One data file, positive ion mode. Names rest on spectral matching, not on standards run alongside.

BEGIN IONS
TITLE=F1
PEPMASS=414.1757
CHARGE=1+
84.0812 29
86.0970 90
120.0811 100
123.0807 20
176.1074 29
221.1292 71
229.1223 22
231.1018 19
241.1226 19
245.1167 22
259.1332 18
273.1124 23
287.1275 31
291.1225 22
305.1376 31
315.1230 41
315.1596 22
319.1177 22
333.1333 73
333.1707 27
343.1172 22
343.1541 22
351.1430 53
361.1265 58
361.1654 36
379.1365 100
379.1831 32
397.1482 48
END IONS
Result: The ion is C19H28NO9+. tR 300 s.
Peaks: 123.0807 = C8H11O+; 176.1074 = C11H14NO+; 229.1223 = C15H17O2+; 231.1018 = C14H15O3+; 241.1226 = C16H17O2+; 245.1167 = C15H17O3+; 259.1332 = C16H19O3+; 273.1124 = C16H17O4+; 287.1275 = C17H19O4+; 291.1225 = C16H19O5+; 305.1376 = C17H21O5+; 315.1230 = C18H19O5+; 319.1177 = C17H19O6+; 333.1333 = C18H21O6+; 343.1172 = C19H19O6+; 351.1430 = C18H23O7+

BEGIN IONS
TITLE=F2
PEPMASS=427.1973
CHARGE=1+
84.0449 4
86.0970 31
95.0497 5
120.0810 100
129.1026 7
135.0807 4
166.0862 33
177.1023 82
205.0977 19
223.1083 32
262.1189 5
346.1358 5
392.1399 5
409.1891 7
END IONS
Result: Likely formula C22H26N4O5 ([M+H]+, ion C22H27N4O5+). tR 301 s.
Ranked candidates for C22H26N4O5 [M+H]+: PheGlyGlyPhe, NC(Cc1ccccc1)C(=O)NCC(=O)NCC(=O)NC(Cc1ccccc1)C(=O)O (0.12); NCC(=O)NC(Cc1ccccc1)C(=O)NCC(=O)NC(Cc1ccccc1)C(=O)O (in silico) (0.09); NC(Cc1ccccc1)C(=O)NCC(=O)NC(Cc1ccccc1)C(=O)NCC(=O)O (0.03); NCC(=O)NC(Cc1ccccc1)C(=O)OC(=O)C(Cc1ccccc1)NC(=O)CN (in silico) (0.03); none of these (0.73)
Peaks: 84.0449 = C4H6NO+; 86.0970 = C5H12N+; 95.0497 = C6H7O+; 120.0810 = C8H10N+; 129.1026 = C6H13N2O+; 135.0807 = C9H11O+; 166.0862 = C9H12NO2+; 177.1023 = C10H13N2O+; 205.0977 = C11H13N2O2+; 223.1083 = C11H15N2O3+; 262.1189 = C13H16N3O3+

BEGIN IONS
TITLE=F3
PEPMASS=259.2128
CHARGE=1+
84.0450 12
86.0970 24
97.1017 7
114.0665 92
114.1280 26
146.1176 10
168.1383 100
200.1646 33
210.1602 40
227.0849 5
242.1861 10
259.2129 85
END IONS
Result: Likely formula C12H26N4O2 ([M+H]+, ion C12H27N4O2+). Class: Carboxylic acids and derivatives. tR 304 s.
Peaks: 84.0450 = C4H6NO+; 86.0970 = C5H12N+; 97.1017 = C7H13+; 114.0665 = C4H8N3O+; 114.1280 = C7H16N+; 146.1176 = C7H16NO2+; 168.1383 = C10H18NO+; 200.1646 = C11H22NO2+; 210.1602 = C11H20N3O+; 242.1861 = C12H24N3O2+; 259.2129 = precursor

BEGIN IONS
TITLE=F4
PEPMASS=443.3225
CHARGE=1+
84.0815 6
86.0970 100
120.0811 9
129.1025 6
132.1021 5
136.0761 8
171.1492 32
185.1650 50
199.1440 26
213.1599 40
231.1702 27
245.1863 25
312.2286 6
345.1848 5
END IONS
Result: Likely formula C22H42N4O5 ([M+H]+, ion C22H43N4O5+). tR 307 s.
Peaks: 84.0815 = C5H10N+; 86.0970 = C5H12N+; 120.0811 = C8H10N+; 129.1025 = C6H13N2O+; 132.1021 = C6H14NO2+; 136.0761 = C8H10NO+; 171.1492 = C9H19N2O+; 185.1650 = C10H21N2O+; 199.1440 = C10H19N2O2+; 213.1599 = C11H21N2O2+; 231.1702 = C11H23N2O3+; 245.1863 = C12H25N2O3+; 312.2286 = C16H30N3O3+

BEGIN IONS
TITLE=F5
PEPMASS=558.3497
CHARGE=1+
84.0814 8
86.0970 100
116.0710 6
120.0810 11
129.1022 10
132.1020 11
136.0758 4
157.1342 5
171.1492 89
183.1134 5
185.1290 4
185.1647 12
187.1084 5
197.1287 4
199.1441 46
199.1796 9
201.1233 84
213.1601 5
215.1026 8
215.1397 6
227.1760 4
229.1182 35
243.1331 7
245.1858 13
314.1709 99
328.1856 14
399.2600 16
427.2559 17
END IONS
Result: Likely formula C26H47N5O8 ([M+H]+, ion C26H48N5O8+). tR 307 s.
Peaks: 84.0814 = C5H10N+; 86.0970 = C5H12N+; 116.0710 = C5H10NO2+; 120.0810 = C8H10N+; 129.1022 = C6H13N2O+; 132.1020 = C6H14NO2+; 136.0758 = C8H10NO+; 157.1342 = C8H17N2O+; 171.1492 = C9H19N2O+; 183.1134 = C9H15N2O2+; 185.1290 = C9H17N2O2+; 185.1647 = C10H21N2O+; 187.1084 = C8H15N2O3+; 197.1287 = C10H17N2O2+; 199.1441 = C10H19N2O2+; 201.1233 = C9H17N2O3+; 213.1601 = C11H21N2O2+; 215.1026 = C9H15N2O4+; 215.1397 = C10H19N2O3+; 227.1760 = C12H23N2O2+; 229.1182 = C10H17N2O4+; 245.1858 = C12H25N2O3+; 314.1709 = C14H24N3O5+; 399.2600 = C19H35N4O5+; 427.2559 = C20H35N4O6+

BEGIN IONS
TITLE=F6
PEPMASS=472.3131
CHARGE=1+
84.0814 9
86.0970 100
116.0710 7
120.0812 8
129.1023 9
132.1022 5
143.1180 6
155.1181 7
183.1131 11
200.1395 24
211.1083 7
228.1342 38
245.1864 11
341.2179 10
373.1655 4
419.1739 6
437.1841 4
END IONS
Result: Likely formula C22H41N5O6 ([M+H]+, ion C22H42N5O6+). tR 309 s.
Peaks: 84.0814 = C5H10N+; 86.0970 = C5H12N+; 116.0710 = C5H10NO2+; 120.0812 = C8H10N+; 129.1023 = C6H13N2O+; 132.1022 = C6H14NO2+; 143.1180 = C7H15N2O+; 155.1181 = C8H15N2O+; 183.1131 = C9H15N2O2+; 200.1395 = C9H18N3O2+; 211.1083 = C10H15N2O3+; 228.1342 = C10H18N3O3+; 245.1864 = C12H25N2O3+; 341.2179 = C16H29N4O4+

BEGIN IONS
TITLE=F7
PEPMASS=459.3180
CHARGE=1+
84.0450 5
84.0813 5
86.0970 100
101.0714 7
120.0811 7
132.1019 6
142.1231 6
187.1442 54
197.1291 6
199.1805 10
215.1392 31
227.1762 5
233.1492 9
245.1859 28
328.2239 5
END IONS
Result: Likely formula C22H42N4O6 ([M+H]+, ion C22H43N4O6+). tR 310 s.
Peaks: 84.0450 = C4H6NO+; 84.0813 = C5H10N+; 86.0970 = C5H12N+; 101.0714 = C4H9N2O+; 120.0811 = C8H10N+; 132.1019 = C6H14NO2+; 142.1231 = C8H16NO+; 187.1442 = C9H19N2O2+; 197.1291 = C10H17N2O2+; 199.1805 = C11H23N2O+; 215.1392 = C10H19N2O3+; 227.1762 = C12H23N2O2+; 233.1492 = C10H21N2O4+; 245.1859 = C12H25N2O3+; 328.2239 = C16H30N3O4+

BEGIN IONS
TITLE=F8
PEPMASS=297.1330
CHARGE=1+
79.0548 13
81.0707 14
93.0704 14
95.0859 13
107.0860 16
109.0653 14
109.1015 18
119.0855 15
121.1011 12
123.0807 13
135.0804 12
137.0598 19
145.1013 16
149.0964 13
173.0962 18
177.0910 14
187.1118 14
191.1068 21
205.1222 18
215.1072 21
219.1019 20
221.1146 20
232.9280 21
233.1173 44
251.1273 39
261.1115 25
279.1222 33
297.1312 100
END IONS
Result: Not annotated. tR 311 s.

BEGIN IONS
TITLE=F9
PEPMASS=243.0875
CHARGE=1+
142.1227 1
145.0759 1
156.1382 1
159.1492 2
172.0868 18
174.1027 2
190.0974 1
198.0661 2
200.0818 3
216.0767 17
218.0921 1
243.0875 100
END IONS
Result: [M+H]+ of lumichrome (C12H10N4O2); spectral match. Cc1cc2nc3[nH]c(=O)[nH]c(=O)c3nc2cc1C. Belongs to Organoheterocyclic compounds / Pteridines and derivatives. tR 312 s.
Peaks: 172.0868 = C10H10N3+; 198.0661 = C11H8N3O+; 200.0818 = C11H10N3O+; 216.0767 = C11H10N3O2+; 243.0875 = precursor

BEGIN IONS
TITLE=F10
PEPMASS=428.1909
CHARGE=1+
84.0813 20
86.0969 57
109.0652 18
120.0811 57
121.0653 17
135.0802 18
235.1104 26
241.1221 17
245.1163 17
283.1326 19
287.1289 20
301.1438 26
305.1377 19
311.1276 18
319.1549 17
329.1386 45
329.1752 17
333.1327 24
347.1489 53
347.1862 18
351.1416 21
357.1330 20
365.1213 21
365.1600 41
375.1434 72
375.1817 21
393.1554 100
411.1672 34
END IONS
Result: The ion is C20H30NO9+. tR 312 s.
Peaks: 109.0652 = C7H9O+; 121.0653 = C8H9O+; 135.0802 = C9H11O+; 283.1326 = C18H19O3+; 287.1289 = C17H19O4+; 301.1438 = C18H21O4+; 305.1377 = C17H21O5+; 311.1276 = C19H19O4+; 319.1549 = C18H23O5+; 329.1386 = C19H21O5+; 333.1327 = C18H21O6+; 347.1489 = C19H23O6+; 357.1330 = C20H21O6+; 365.1600 = C19H25O7+; 375.1434 = C20H23O7+; 393.1554 = C20H25O8+

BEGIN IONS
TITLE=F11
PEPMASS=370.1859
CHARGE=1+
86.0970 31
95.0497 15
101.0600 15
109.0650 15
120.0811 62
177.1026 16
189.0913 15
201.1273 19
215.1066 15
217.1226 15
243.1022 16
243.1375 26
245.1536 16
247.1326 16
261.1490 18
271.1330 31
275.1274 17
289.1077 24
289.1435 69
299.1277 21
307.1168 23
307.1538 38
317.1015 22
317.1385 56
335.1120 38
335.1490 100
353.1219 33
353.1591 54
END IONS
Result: The ion is C18H28NO7+. tR 312 s.
Peaks: 95.0497 = C6H7O+; 101.0600 = C5H9O2+; 109.0650 = C7H9O+; 189.0913 = C12H13O2+; 201.1273 = C14H17O+; 217.1226 = C14H17O2+; 243.1022 = C15H15O3+; 243.1375 = C16H19O2+; 245.1536 = C16H21O2+; 247.1326 = C15H19O3+; 261.1490 = C16H21O3+; 271.1330 = C17H19O3+; 275.1274 = C16H19O4+; 289.1077 = C16H17O5+; 289.1435 = C17H21O4+; 299.1277 = C18H19O4+; 307.1538 = C17H23O5+; 317.1385 = C18H21O5+; 335.1490 = C18H23O6+; 353.1591 = C18H25O7+

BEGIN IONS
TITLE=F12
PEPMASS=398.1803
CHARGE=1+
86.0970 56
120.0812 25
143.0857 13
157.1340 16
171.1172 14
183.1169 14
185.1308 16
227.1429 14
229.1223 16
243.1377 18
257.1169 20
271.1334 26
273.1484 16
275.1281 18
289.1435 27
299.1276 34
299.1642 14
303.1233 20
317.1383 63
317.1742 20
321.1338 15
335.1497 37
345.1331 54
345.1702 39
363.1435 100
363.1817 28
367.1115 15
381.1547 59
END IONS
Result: The ion is C19H28NO8+. tR 312 s.
Peaks: 143.0857 = C11H11+; 171.1172 = C13H15+; 183.1169 = C14H15+; 227.1429 = C16H19O+; 229.1223 = C15H17O2+; 243.1377 = C16H19O2+; 257.1169 = C16H17O3+; 271.1334 = C17H19O3+; 273.1484 = C17H21O3+; 275.1281 = C16H19O4+; 289.1435 = C17H21O4+; 299.1276 = C18H19O4+; 303.1233 = C17H19O5+; 317.1383 = C18H21O5+; 321.1338 = C17H21O6+; 335.1497 = C18H23O6+; 345.1331 = C19H21O6+; 363.1435 = C19H23O7+; 381.1547 = C19H25O8+

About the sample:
Source given for the study: environmental samples
MS platform: Q Exactive
Preparation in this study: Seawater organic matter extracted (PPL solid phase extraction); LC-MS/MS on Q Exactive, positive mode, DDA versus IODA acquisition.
Material: seawater dissolved organic matter
Method: IODA acquisition, positive mode
Study: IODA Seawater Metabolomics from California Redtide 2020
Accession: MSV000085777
